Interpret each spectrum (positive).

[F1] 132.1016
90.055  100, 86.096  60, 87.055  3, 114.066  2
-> Peaks explained: 90.055 C3H8NO2+, 86.096 C5H12N+. C6H14NO2+; most likely C6H13NO2 as [M+H]+. No structure assigned. Estimated probability 0.98. Eluted at 0.4 min.
Candidates for C6H13NO2 [M+H]+, with the chance of each: 2-(propan-2-ylamino)propanoic acid, CC(C)NC(C)C(=O)O (0.05) | Leucine, CC(C)CC(N)C(=O)O (0.05) | not listed (0.90)

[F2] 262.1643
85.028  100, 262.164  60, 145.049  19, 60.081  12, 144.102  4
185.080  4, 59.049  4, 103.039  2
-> Assigned ions: 145.049 C6H9O4+, 85.028 C4H5O2+, 60.081 C3H10N+. Fragments are those of a acylcarnitine. Mass fits CAR 5:0;O, C12H23NO5, as [M+H]+. Eluted at 0.4 min.

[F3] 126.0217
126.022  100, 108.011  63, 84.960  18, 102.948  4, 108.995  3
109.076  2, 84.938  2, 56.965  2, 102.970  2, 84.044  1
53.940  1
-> Fragments: 108.995 C2H5O3S+, 108.011 C2H6NO2S+. Taurine, NCCS(=O)(=O)O; C2H7NO3S, [M+H]+. No standard was run. Likely class: Organic sulfonic acids and derivatives. Estimated probability 0.96. Eluted at 0.4 min.
Candidates for C2H7NO3S [M+H]+, with the chance of each: Taurine, NCCS(=O)(=O)O (0.96) | not listed (0.04)

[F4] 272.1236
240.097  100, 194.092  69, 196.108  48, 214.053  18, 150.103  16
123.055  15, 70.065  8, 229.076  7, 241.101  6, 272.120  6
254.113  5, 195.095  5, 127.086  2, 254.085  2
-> Fragments: 240.097 C10H14N3O4+, 194.092 C9H12N3O2+. C11H18N3O5+; most likely C11H17N3O5 as [M+H]+. No structure assigned. Estimated probability 0.84. Eluted at 0.5 min.
Candidates for C11H17N3O5 [M+H]+, with the chance of each: COC(C)C(NC(Cc1cnc[nH]1)C(=O)O)C(=O)O (in silico) (0.14) | not listed (0.86)

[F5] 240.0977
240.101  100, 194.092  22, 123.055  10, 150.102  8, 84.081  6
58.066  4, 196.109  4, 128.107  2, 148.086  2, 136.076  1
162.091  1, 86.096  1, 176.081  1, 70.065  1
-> Not annotated. Eluted at 0.5 min.

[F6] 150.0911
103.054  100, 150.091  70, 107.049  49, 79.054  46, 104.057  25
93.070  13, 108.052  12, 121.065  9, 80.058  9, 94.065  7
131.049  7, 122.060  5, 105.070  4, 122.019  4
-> Main product ions: 107.049 C7H7O+, 103.054 C8H7+, 79.054 C6H7+. Composition C9H12NO+; not identified further. Estimated probability 0.93. Eluted at 0.5 min.

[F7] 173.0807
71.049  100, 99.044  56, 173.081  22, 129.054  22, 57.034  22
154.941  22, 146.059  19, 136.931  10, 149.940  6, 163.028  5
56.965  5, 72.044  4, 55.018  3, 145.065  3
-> Assigned ions: 129.054 C6H9O3+, 99.044 C5H7O2+, 71.049 C4H7O+, 57.034 C3H5O+. Composition C8H13O4+; not identified further. Estimated probability 0.99. Eluted at 0.5 min.
Candidates for C8H14O5 [M+H-H2O]+, with the chance of each: 2,3-dihydroxypropyl 5-oxopentanoate, O=CCCCC(=O)OCC(O)CO (0.22) | 1,3-dihydroxypropan-2-yl 4-oxopentanoate, CC(=O)CCC(=O)OC(CO)CO (0.03) | not listed (0.75)

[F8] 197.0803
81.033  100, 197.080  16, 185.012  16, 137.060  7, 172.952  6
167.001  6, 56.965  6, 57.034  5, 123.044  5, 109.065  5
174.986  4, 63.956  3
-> Fragments: 137.060 C8H9O2+, 123.044 C7H7O2+, 81.033 C5H5O+, 57.034 C3H5O+. Composition C10H13O4+; not identified further. Estimated probability 0.99. Eluted at 0.5 min.

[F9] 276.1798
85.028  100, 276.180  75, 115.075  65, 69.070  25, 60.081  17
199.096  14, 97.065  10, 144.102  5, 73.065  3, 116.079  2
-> Fragments: 199.096 C10H15O4+, 115.075 C6H11O2+, 97.065 C6H9O+, 85.028 C4H5O2+, 69.070 C5H9+, 60.081 C3H10N+. [M+H]+ of CAR 6:0;O, C13H25NO5 (rule-based lipid annotation). Eluted at 0.5 min.

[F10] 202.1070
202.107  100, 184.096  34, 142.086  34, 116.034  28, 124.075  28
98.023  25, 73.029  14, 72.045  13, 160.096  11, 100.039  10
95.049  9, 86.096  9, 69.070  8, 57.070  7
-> Assigned ions: 184.096 C9H14NO3+, 142.086 C7H12NO2+, 116.034 C4H6NO3+. Composition C9H16NO4+; not identified further. Estimated probability 1.00. Eluted at 0.5 min.

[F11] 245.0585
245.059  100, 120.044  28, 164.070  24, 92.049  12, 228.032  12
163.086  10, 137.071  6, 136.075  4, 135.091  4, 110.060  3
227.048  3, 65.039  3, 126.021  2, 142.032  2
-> Fragment formulas: 228.032 C9H10NO4S+, 164.070 C9H10NO2+, 120.044 C7H6NO+, 92.049 C6H6N+. C9H13N2O4S+; most likely C9H12N2O4S as [M+H]+. No structure assigned. Estimated probability 0.97. Eluted at 0.5 min.

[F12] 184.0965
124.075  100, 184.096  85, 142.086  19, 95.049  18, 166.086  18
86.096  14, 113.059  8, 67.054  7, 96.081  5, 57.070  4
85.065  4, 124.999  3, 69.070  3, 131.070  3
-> Fragment formulas: 142.086 C7H12NO2+, 124.075 C7H10NO+. Composition C9H14NO3+; not identified further. Estimated probability 1.00. Eluted at 0.5 min.

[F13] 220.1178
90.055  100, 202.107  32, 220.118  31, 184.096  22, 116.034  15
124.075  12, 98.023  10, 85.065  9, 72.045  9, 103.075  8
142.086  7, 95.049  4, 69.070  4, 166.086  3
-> Losses: H2O (water) to 202.107, H4O2 (two waters) to 184.096. Level 2: pantothenic acid | C9H17NO5 | [M+H]+ | CC(C)(CO)C(O)C(=O)NCCC(=O)O. Eluted at 0.6 min.

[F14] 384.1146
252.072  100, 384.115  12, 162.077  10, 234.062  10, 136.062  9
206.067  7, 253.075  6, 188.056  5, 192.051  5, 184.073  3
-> Main product ions: 252.072 C9H10N5O4+, 234.062 C9H8N5O3+, 162.077 C7H8N5+. Neutral formula C14H17N5O8 ([M+H]+); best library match S-N6-succinyladenosine, SMILES OC1C(CO)OC(n2cnc3c(NC(CC(=O)O)C(=O)O)ncnc32)C1O. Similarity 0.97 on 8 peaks. Eluted at 0.6 min.

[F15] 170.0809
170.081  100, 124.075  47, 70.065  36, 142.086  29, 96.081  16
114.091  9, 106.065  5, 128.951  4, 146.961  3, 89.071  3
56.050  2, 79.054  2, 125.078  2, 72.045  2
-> Fragment formulas: 142.086 C7H12NO2+, 124.075 C7H10NO+, 96.081 C6H10N+, 70.065 C4H8N+. Composition C8H12NO3+; not identified further. Estimated probability 1.00. Eluted at 0.6 min.
Candidates for C8H11NO3 [M+H]+, with the chance of each: CC1OC(=O)C2CCCN2C1=O (0.13) | not listed (0.87)

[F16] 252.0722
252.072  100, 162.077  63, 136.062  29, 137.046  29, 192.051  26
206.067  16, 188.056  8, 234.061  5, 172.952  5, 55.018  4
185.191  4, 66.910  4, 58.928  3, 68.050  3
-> Main product ions: 206.067 C8H8N5O2+, 192.051 C7H6N5O2+, 188.056 C8H6N5O+, 162.077 C7H8N5+, 137.046 C5H5N4O+, 136.062 C5H6N5+. Composition C9H10N5O4+; not identified further. Likely class: Carboxylic acids and derivatives. Estimated probability 1.00. Eluted at 0.6 min.

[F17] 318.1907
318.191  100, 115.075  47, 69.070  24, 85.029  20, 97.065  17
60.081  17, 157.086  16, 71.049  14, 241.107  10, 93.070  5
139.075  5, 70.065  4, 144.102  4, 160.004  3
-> CAR 8:1;O2, C15H27NO6, [M+H]+; acylcarnitine by its class-specific fragments. Eluted at 0.6 min.

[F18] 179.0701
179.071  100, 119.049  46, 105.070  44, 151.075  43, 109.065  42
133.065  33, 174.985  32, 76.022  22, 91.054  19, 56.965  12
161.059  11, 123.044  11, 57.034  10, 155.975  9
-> Peaks explained: 151.075 C9H11O2+, 119.049 C8H7O+, 109.065 C7H9O+, 105.070 C8H9+. Formula only (level 4): C10H10O3, [M+H]+. Eluted at 0.6 min.

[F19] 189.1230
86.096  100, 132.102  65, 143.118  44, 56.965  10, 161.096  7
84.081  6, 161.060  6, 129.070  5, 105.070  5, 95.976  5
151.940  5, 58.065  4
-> Fragment formulas: 132.102 C6H14NO2+, 86.096 C5H12N+. C8H17N2O3+; most likely C8H16N2O3 as [M+H]+. No structure assigned. Likely class: Carboxylic acids and derivatives. Estimated probability 0.95. Eluted at 0.6 min.
Candidates for C8H16N2O3 [M+H]+, with the chance of each: Gly-Ile, CCC(C)C(NC(=O)CN)C(=O)O (0.15) | Gly-Leu, CC(C)CC(NC(=O)CN)C(=O)O (0.12) | not listed (0.73)

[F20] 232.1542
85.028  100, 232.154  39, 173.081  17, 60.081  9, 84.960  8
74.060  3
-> Assigned ions: 173.081 C8H13O4+, 85.028 C4H5O2+, 60.081 C3H10N+. Lipid CAR 4:0 (C11H22NO4, [M]+), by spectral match. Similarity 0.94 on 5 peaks. Eluted at 0.6 min.

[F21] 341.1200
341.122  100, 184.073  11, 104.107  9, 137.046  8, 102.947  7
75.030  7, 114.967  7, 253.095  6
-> No confident match or formula. Eluted at 0.6 min.

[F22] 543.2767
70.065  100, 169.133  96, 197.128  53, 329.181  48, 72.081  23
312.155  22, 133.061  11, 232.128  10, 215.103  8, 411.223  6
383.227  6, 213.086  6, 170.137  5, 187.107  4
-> Fragment formulas: 312.155 C14H22N3O5+, 197.128 C10H17N2O2+, 169.133 C9H17N2O+, 133.061 C4H9N2O3+, 72.081 C4H10N+, 70.065 C4H8N+. C23H39N6O9+; most likely C23H38N6O9 as [M+H]+. No structure assigned. Likely class: Polypeptides. Estimated probability 1.00. Eluted at 0.7 min.
Candidates for C23H38N6O9 [M+H]+, with the chance of each: CC(C)C(N)C(=O)NC(CC(=O)O)C(=O)N1CCCC1C(=O)NC(C(=O)NC(CC(N)=O)C(=O)O)C(C)C (in silico) (0.20) | not listed (0.80)

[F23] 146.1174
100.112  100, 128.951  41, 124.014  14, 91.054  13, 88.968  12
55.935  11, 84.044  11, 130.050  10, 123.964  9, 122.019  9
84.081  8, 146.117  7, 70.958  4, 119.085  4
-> Fragment formulas: 100.112 C6H14N+, 84.081 C5H10N+, 84.044 C4H6NO+. Composition C7H16NO2+; not identified further. Likely class: Carboxylic acids and derivatives. Estimated probability 1.00. Eluted at 0.7 min.

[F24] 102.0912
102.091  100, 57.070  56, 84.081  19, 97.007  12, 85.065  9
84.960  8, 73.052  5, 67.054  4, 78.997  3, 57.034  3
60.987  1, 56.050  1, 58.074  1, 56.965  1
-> Fragment formulas: 85.065 C5H9O+, 84.081 C5H10N+, 57.070 C4H9+. Composition C5H12NO+; not identified further. Estimated probability 1.00. Eluted at 0.7 min.

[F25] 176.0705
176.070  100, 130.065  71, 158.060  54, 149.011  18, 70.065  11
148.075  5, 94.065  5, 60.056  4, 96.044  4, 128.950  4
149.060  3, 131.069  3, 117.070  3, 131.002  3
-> Fragments: 158.060 C10H8NO+, 148.075 C9H10NO+, 130.065 C9H8N+. Composition C10H10NO2+; not identified further. Estimated probability 1.00. Eluted at 0.7 min.

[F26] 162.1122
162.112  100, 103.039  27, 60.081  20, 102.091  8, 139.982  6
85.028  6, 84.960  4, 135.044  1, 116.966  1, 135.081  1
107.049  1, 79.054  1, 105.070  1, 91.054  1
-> Peaks explained: 103.039 C4H7O3+, 102.091 C5H12NO+, 85.028 C4H5O2+, 60.081 C3H10N+. Composition C7H16NO3+; not identified further. Estimated probability 1.00. Eluted at 0.8 min.

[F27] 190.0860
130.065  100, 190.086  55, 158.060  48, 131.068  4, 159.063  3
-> Fragment formulas: 158.060 C10H8NO+, 130.065 C9H8N+. C11H12NO2+; most likely C11H11NO2 as [M+H]+. No structure assigned. Estimated probability 0.98. Eluted at 0.8 min.

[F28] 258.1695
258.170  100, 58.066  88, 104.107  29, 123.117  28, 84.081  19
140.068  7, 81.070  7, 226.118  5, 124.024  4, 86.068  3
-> Fragment formulas: 123.117 C9H15+, 104.107 C5H14NO+, 84.081 C5H10N+, 81.070 C6H9+, 58.066 C3H8N+. C13H24NO4+; most likely C13H23NO4 as [M+H]+. No structure assigned. Estimated probability 0.96. Eluted at 0.8 min.
Candidates for C13H23NO4 [M+H]+, with the chance of each: 4-oxo-4-(2,2,6,6-tetramethylpiperidin-4-yl)oxybutanoic acid, CC1(C)CC(OC(=O)CCC(=O)O)CC(C)(C)N1 (0.39) | COC(=O)CC(=O)OC1CC(C)(C)NC(C)(C)C1 (0.07) | not listed (0.54)

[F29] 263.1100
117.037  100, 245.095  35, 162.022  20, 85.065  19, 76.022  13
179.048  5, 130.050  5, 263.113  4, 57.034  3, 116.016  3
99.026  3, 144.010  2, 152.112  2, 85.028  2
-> Unassigned. Eluted at 0.9 min.

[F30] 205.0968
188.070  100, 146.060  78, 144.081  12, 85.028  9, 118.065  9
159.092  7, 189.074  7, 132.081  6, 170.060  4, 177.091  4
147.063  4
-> The precursor loses H3N (ammonia) to 188.070. [M+H]+, C11H12N2O2, NC(Cc1c[nH]c2ccccc12)C(=O)O, Tryptophan [level 2] Alternative with the same formula: O=C(O)CNCc1c[nH]c2ccccc12. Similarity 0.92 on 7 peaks. Eluted at 0.9 min.

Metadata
Organism: Mus musculus
MS platform: Q Exactive
Preparation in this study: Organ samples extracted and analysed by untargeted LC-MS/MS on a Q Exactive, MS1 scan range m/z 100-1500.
Material: heart
Sex: female
Dataset: ABX 3D Mouse Plates 22-28
Repository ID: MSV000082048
